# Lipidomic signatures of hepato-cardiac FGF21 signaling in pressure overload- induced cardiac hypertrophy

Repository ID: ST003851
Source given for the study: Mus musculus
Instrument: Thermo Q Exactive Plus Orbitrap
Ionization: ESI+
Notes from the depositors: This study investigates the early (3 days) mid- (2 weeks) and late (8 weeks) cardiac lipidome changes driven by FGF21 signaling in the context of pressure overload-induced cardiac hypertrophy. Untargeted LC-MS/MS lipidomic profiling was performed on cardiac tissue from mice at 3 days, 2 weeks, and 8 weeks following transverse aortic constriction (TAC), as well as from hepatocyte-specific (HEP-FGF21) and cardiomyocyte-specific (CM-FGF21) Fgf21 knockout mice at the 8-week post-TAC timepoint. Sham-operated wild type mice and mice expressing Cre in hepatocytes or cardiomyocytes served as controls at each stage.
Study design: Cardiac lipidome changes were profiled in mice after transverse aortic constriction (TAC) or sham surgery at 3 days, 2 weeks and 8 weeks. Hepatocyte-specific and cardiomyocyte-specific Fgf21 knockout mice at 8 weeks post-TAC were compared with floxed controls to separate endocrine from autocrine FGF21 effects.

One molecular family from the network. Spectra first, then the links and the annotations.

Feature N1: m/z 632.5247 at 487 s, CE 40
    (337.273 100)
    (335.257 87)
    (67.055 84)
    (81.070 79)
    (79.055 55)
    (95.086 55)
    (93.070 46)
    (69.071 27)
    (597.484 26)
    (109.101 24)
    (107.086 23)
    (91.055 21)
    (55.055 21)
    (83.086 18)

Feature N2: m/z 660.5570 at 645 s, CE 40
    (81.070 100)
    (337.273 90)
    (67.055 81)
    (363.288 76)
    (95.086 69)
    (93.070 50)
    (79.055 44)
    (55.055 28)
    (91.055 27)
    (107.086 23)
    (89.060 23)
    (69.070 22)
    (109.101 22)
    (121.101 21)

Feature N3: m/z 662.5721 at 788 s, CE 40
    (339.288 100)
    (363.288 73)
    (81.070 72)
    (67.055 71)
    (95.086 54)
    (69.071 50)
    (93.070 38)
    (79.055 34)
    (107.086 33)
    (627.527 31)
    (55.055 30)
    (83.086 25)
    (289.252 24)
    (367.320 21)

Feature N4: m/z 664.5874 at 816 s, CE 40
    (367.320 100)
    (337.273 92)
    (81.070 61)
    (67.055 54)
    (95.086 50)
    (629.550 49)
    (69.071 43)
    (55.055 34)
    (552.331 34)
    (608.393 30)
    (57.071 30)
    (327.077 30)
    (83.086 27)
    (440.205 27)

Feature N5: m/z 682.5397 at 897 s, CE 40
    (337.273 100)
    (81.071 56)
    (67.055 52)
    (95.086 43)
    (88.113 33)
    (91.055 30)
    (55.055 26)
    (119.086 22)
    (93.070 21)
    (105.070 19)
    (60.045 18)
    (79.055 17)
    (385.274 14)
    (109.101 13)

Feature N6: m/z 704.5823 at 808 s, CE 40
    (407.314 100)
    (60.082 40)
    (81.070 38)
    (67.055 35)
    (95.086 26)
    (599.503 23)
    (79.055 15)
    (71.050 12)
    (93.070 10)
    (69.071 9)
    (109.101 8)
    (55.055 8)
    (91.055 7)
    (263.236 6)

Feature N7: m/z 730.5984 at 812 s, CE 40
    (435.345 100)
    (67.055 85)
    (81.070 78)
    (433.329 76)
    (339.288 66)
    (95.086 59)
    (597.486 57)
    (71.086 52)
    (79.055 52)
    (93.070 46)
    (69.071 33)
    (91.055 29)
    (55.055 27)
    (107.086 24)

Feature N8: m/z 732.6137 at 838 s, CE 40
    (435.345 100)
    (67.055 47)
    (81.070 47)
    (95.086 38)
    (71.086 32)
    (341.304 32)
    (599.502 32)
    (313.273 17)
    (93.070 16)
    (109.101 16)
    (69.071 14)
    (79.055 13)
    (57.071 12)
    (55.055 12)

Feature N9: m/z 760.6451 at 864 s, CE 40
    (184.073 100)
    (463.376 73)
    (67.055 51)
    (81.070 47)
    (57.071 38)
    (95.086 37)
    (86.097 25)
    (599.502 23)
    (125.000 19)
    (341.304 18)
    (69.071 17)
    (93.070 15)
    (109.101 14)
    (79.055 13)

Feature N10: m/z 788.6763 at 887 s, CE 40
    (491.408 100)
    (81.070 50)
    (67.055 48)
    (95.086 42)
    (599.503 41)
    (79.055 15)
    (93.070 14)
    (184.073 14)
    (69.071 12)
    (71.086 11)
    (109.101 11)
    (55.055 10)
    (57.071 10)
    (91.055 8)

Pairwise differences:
N2 = N1 +C2H4 (28.032)
N7 = N1 +C6H10O (98.074)
N5 = N1 +C4H2 (50.015)
N4 = N1 +C2H8 (32.063)
N3 = N2 +H2 (2.015)
N8 = N7 +H2 (2.015)
N10 = N8 +C4H8 (56.063)
N8 = N6 +C2H4 (28.031)
N9 = N8 +C2H4 (28.031)

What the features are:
N1: Best ion formula, uncertain: C39H70NO5+.
N2: diacylglycerol; DG 18:2_20:3; C41H70O5; [M+NH4]+.
N7: Main product ions: 597.486 C39H65O4+, 95.086 C7H11+, 81.070 C6H9+, 67.055 C5H7+. [M+NH4]+ of TG 42:5, C45H76O6 (rule-based lipid annotation).
N5: Composition C43H72NO5+; not identified further.
N4: Fragments: 367.320 C23H43O3+, 337.273 C21H37O3+, 81.070 C6H9+. Lipid: DG 18:2_20:1 (C41H74O5, [M+NH4]+).
N3: Main product ions: 339.288 C21H39O3+, 95.086 C7H11+, 93.070 C7H9+, 81.070 C6H9+, 69.071 C5H9+, 67.055 C5H7+. Composition C41H76NO5+; not identified further. (p = 0.99)
N8: [M+NH4]+ of TG 42:4, C45H78O6 (rule-based lipid annotation).
N10: Main product ions: 599.503 C39H67O4+, 95.086 C7H11+, 81.070 C6H9+, 67.055 C5H7+. Level 3: TG 46:4 | C49H86O6 | [M+NH4]+.
N6: Fragment formulas: 407.314 C25H43O4+, 81.070 C6H9+, 67.055 C5H7+. Composition C43H78NO6+; not identified further. (p = 0.99)
N9: The ion is best explained as C47H86NO6+.
